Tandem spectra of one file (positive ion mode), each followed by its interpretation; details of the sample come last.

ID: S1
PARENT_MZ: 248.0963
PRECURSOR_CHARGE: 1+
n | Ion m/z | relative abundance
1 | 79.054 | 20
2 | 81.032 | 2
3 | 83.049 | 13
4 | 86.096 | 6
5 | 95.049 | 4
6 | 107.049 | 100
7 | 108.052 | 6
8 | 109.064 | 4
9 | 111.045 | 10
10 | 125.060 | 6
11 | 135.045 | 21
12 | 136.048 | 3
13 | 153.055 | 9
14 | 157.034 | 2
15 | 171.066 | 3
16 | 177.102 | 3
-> Ion formula probably C10H18NO4S+. (p = 0.77). Observed at 54 s.
Peak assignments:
- 79.054 = C6H7+
- 83.049 = C5H7O+
- 107.049 = C7H7O+
- 111.045 = C6H7O2+
- 125.060 = C7H9O2+
- 135.045 = C8H7O2+
- 153.055 = C8H9O3+

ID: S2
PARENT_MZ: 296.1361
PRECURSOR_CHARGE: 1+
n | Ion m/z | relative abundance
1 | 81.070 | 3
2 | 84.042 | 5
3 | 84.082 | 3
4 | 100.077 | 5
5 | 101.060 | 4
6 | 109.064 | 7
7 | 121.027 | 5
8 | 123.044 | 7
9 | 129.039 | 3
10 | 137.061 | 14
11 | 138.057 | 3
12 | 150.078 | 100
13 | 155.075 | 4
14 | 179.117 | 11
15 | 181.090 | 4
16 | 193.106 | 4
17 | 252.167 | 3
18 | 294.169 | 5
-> C12H18N5O4+; most likely C12H17N5O4 as [M+H]+. No structure assigned. (p = 0.90). Observed at 55 s.
Peak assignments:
- 100.077 = C5H10NO+
- 109.064 = C7H9O+
- 123.044 = C7H7O2+
- 137.061 = C8H9O2+
- 150.078 = C6H8N5+

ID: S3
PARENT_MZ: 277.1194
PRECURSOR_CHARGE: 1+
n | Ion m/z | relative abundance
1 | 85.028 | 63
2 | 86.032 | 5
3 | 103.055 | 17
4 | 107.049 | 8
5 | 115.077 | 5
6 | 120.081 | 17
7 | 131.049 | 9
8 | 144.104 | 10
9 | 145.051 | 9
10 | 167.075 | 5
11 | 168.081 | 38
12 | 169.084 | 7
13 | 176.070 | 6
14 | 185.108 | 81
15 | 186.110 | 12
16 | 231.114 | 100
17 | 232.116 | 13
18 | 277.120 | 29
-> C14H17N2O4+; most likely C14H16N2O4 as [M+H]+. No structure assigned. Likely class: Carboxylic acids and derivatives. (p = 0.93). Observed at 57 s.
Possible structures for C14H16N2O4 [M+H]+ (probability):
- N#CCCC(NC(Cc1ccccc1)C(=O)O)C(=O)O (in silico): 16%
- none of these: 84%
Peak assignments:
- 85.028 = C4H5O2+
- 103.055 = C8H7+
- 107.049 = C7H7O+
- 115.077 = C6H11O2+
- 120.081 = C8H10N+
- 131.049 = C9H7O+
- 145.051 = C6H9O4+
- 168.081 = C12H10N+
- 185.108 = C12H13N2+
- 231.114 = C13H15N2O2+
- 277.120 = C14H17N2O4+ (precursor)

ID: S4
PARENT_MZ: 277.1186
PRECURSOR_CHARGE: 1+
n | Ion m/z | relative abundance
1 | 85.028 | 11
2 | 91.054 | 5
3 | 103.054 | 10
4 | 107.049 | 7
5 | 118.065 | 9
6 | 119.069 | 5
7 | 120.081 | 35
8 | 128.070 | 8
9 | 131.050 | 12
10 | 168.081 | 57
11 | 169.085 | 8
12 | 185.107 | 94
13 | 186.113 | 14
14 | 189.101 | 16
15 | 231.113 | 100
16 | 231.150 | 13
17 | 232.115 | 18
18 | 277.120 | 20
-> C14H17N2O4+; most likely C14H16N2O4 as [M+H]+. No structure assigned. Likely class: Carboxylic acids and derivatives. (p = 0.95). Observed at 82 s.
Possible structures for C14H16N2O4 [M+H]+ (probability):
- N#CCCC(NC(Cc1ccccc1)C(=O)O)C(=O)O (in silico): 16%
- none of these: 84%
Peak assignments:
- 85.028 = C4H5O2+
- 91.054 = C7H7+
- 103.054 = C8H7+
- 107.049 = C7H7O+
- 118.065 = C8H8N+
- 120.081 = C8H10N+
- 128.070 = C6H10NO2+
- 131.050 = C9H7O+
- 168.081 = C12H10N+
- 185.107 = C12H13N2+
- 231.113 = C13H15N2O2+
- 277.120 = C14H17N2O4+ (precursor)

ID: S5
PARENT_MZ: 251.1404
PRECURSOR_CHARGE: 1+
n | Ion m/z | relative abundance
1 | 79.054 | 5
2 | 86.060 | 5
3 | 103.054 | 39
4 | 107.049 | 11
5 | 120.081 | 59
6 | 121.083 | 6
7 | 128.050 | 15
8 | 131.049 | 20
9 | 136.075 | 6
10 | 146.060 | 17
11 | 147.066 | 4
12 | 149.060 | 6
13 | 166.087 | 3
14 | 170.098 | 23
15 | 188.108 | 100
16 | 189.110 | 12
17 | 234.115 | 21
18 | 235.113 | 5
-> C13H19N2O3+; most likely C13H18N2O3 as [M+H]+. No structure assigned. Likely class: Carboxylic acids and derivatives. (p = 0.93). Observed at 102 s.
Possible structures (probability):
- 2-(4-aminobutanoylamino)-3-phenylpropanoic acid, NCCCC(=O)NC(Cc1ccccc1)C(=O)O as [M+H]+ (in silico): 22%
- 2-(but-3-enoylamino)-3-phenylpropanoic acid, C=CCC(=O)NC(Cc1ccccc1)C(=O)O as [M+NH4]+: 5%
- none of these: 73%
Peak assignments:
- 79.054 = C6H7+
- 86.060 = C4H8NO+
- 103.054 = C8H7+
- 107.049 = C7H7O+
- 120.081 = C8H10N+
- 128.050 = C9H6N+
- 131.049 = C9H7O+
- 136.075 = C8H10NO+
- 146.060 = C9H8NO+
- 149.060 = C9H9O2+
- 188.108 = C12H14NO+

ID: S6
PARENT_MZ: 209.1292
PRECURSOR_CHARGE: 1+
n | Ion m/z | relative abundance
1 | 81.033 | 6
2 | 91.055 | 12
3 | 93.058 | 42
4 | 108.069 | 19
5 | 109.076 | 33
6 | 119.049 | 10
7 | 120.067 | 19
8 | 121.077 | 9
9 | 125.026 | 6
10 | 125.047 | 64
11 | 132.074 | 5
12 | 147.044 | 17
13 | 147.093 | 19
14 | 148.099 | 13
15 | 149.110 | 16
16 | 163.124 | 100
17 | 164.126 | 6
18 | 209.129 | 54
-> Composition C11H17N2O2+; not identified further. Likely class: Carboxylic acids and derivatives. (p = 0.99). Observed at 129 s.
Peak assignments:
- 81.033 = C5H5O+
- 91.055 = C7H7+
- 93.058 = C6H7N+•
- 108.069 = C6H8N2+•
- 109.076 = C6H9N2+
- 119.049 = C8H7O+
- 121.077 = C7H9N2+
- 125.047 = C6H7NO2+•
- 147.093 = C9H11N2+
- 148.099 = C9H12N2+•
- 163.124 = C10H15N2+
- 209.129 = C11H17N2O2+ (precursor)

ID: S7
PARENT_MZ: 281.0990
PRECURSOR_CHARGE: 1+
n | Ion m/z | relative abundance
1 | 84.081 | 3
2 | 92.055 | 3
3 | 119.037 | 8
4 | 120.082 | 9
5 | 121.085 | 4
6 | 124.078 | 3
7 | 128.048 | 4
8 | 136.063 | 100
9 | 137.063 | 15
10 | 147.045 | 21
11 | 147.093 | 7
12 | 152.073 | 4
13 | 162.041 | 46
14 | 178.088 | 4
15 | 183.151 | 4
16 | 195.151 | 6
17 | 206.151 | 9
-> C10H13N6O4+; most likely C10H12N6O4 as [M+H]+. No structure assigned. (p = 0.92). Observed at 140 s.
Peak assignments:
- 136.063 = C5H6N5+
- 162.041 = C6H4N5O+

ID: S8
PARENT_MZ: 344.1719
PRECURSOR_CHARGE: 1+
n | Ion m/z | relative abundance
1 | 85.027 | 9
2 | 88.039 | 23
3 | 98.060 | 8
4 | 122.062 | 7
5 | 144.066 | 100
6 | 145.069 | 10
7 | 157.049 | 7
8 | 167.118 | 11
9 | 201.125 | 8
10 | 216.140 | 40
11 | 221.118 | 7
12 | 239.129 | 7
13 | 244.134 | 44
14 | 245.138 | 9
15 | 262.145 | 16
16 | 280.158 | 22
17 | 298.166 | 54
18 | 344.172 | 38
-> C16H26NO7+; most likely C16H25NO7 as [M+H]+. No structure assigned. Likely class: Carboxylic acids and derivatives. (p = 0.87). Observed at 141 s.
Peak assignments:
- 88.039 = C3H6NO2+
- 98.060 = C5H8NO+
- 144.066 = C6H10NO3+
- 157.049 = C7H9O4+
- 216.140 = C14H18NO+
- 221.118 = C13H17O3+
- 239.129 = C13H19O4+
- 244.134 = C15H18NO2+
- 262.145 = C15H20NO3+
- 298.166 = C15H24NO5+
- 344.172 = C16H26NO7+ (precursor)

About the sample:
Source: Homo sapiens
MS platform: maXis
Run details: method: C18 RP-UHPLC, positive, Bruker maXis Impact; material: urine; treatment: after probiotic supplement; clinical group: pregnant
Study: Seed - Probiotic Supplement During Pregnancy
